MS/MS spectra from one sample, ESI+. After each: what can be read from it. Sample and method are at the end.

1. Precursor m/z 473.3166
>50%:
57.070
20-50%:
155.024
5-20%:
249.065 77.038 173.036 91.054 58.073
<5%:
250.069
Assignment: Ion formula C29H46O3P+; adduct and structure open. Confidence 0.98. tR 3.1 min.
Peak formulas, by exact mass: 249.065: C13H14O3P+; 173.036: C7H10O3P+; 91.054: C7H7+; 77.038: C6H5+; 57.070: C4H9+

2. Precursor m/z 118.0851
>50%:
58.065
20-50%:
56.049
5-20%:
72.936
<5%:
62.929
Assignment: Ion formula C5H12NO2+; adduct and structure open. Confidence 0.92. tR 0.1 min.
Peak formulas, by exact mass: 58.065: C3H8N+; 56.049: C3H6N+

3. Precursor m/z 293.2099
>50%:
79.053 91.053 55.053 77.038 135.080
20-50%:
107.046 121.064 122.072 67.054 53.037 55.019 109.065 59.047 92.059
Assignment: C18H29O3+; most likely C18H28O3 as [M+H]+. No structure assigned. Confidence 0.84. tR 2.2 min.
Peak formulas, by exact mass: 135.080: C9H11O+; 121.064: C8H9O+; 109.065: C7H9O+; 91.053: C7H7+; 79.053: C6H7+; 77.038: C6H5+; 67.054: C5H7+; 55.053: C4H7+; 55.019: C3H3O+; 53.037: C4H5+

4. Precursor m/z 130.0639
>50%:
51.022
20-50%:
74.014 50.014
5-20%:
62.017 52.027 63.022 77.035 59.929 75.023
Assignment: [M+H]+, C9H7N, c1ccc2ncccc2c1, Quinoline [level 2]. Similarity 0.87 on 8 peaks. tR 1.3 min.
Peak formulas, by exact mass: 63.022: C5H3+; 51.022: C4H3+

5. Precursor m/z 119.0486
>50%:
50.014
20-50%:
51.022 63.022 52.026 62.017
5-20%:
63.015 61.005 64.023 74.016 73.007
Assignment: Ion formula C8H7O+; adduct and structure open. Confidence 1.00. tR 2.2 min.
Peak formulas, by exact mass: 63.022: C5H3+; 51.022: C4H3+

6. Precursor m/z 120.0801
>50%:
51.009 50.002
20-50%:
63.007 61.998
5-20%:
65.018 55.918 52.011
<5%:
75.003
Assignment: Ion formula C8H10N+; adduct and structure open. Confidence 0.99. tR 1.0 min.
Peak formulas, by exact mass: 50.002: C3N+

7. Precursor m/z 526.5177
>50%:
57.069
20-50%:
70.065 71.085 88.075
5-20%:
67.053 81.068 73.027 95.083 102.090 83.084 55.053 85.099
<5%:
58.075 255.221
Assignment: Ion formula C33H68NO3+; adduct and structure open. Confidence 0.96. tR 3.2 min.
Peak formulas, by exact mass: 85.099: C6H13+; 83.084: C6H11+; 73.027: C3H5O2+; 71.085: C5H11+; 67.053: C5H7+; 57.069: C4H9+; 55.053: C4H7+

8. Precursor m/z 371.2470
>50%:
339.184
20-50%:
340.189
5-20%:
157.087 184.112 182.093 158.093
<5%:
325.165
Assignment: No annotation. tR 2.7 min.

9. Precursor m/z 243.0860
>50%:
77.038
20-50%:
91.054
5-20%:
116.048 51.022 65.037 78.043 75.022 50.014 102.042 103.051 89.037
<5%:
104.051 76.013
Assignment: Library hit: lumichrome; C12H10N4O2; [M+H]+; Cc1cc2nc3nc(O)nc(O)c3nc2cc1C. tR 1.3 min.
Peak formulas, by exact mass: 116.048: C8H6N+; 91.054: C7H7+; 89.037: C7H5+; 77.038: C6H5+ phenyl; 65.037: C5H5+; 51.022: C4H3+

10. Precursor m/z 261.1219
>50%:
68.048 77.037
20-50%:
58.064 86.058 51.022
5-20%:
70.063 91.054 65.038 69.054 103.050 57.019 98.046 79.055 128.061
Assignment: C14H17N2O3+; most likely C14H16N2O3 as [M+H]+. No structure assigned. Class: Carboxylic acids and derivatives. Confidence 0.95. tR 0.9 min.
Peak formulas, by exact mass: 103.050: C3H7N2O2+; 91.054: C7H7+; 86.058: C4H8NO+; 79.055: C6H7+; 77.037: C6H5+; 70.063: C4H8N+; 68.048: C4H6N+; 65.038: C5H5+; 58.064: C3H8N+; 51.022: C4H3+
Chance of each structure for C14H16N2O3 [M+H]+: 33% cyclo(Phe-4-Hyp), O=C1C(Cc2ccccc2)N=C(O)C2CC(O)CN12; 7% cyclo(-L-Phe-D-6-Hyp), O=C1C(Cc2ccccc2)N=C(O)C2(O)CCCN12; 6% CC12CCC(=O)N1C(Cc1ccccc1)C(=O)N2O; 5% O=C1NC(Cc2ccccc2)C(=O)N2CCC(O)C12; 49% other

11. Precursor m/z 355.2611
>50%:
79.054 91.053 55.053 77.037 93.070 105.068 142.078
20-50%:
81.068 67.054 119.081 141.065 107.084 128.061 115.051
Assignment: Ion formula C24H35O2+; adduct and structure open. This ion alone may not settle the call. Confidence 0.93. tR 2.2 min.
Peak formulas, by exact mass: 107.084: C8H11+; 105.068: C8H9+; 93.070: C7H9+; 91.053: C7H7+; 81.068: C6H9+; 79.054: C6H7+; 67.054: C5H7+; 55.053: C4H7+

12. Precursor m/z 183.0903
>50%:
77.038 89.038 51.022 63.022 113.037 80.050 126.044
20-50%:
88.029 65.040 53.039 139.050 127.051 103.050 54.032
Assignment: C12H11N2+; most likely C12H10N2 as [M+H]+. No structure assigned. Confidence 0.94. tR 1.7 min.
Peak formulas, by exact mass: 113.037: C9H5+; 89.038: C7H5+; 80.050: C5H6N+; 77.038: C6H5+; 63.022: C5H3+; 53.039: C4H5+; 51.022: C4H3+
Chance of each structure for C12H10N2 [M+H]+: 20% 5,10-dihydrophenazine, c1ccc2c(c1)Nc1ccccc1N2; 5% 9H-carbazol-3-amine, Nc1ccc2[nH]c3ccccc3c2c1; 75% other

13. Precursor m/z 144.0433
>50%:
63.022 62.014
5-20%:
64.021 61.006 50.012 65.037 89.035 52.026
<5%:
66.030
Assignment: Ion formula C9H6NO+; adduct and structure open. Confidence 1.00. tR 1.8 min.
Peak formulas, by exact mass: 63.022: C5H3+

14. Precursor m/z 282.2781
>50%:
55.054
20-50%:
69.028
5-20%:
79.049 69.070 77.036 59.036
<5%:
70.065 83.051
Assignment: Ion formula C18H36NO+; adduct and structure open. Class: Fatty Acyls. Possibly formed in the source. Confidence 1.00. tR 3.0 min.
Peak formulas, by exact mass: 70.065: C4H8N+; 69.070: C5H9+; 55.054: C4H7+

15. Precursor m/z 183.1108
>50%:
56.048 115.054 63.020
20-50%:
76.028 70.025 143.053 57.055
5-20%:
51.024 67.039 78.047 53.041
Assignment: Not annotated. tR 0.6 min.

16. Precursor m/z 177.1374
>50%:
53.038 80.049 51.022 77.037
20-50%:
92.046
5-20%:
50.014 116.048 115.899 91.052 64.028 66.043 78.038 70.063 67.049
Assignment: Ion formula C11H17N2+; adduct and structure open. Confidence 0.98. tR 0.6 min.
Peak formulas, by exact mass: 80.049: C5H6N+; 77.037: C6H5+; 70.063: C4H8N+; 53.038: C4H5+; 51.022: C4H3+

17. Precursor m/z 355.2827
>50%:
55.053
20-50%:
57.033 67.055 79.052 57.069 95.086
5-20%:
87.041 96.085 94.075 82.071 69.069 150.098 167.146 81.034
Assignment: Ion formula C21H39O4+; adduct and structure open. Confidence 1.00. tR 2.5 min.
Peak formulas, by exact mass: 95.086: C7H11+; 81.034: C5H5O+; 69.069: C5H9+; 67.055: C5H7+; 57.069: C4H9+; 57.033: C3H5O+; 55.053: C4H7+

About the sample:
Species: Antarctic bacteria
Acquired on: Agilent QTOF
Data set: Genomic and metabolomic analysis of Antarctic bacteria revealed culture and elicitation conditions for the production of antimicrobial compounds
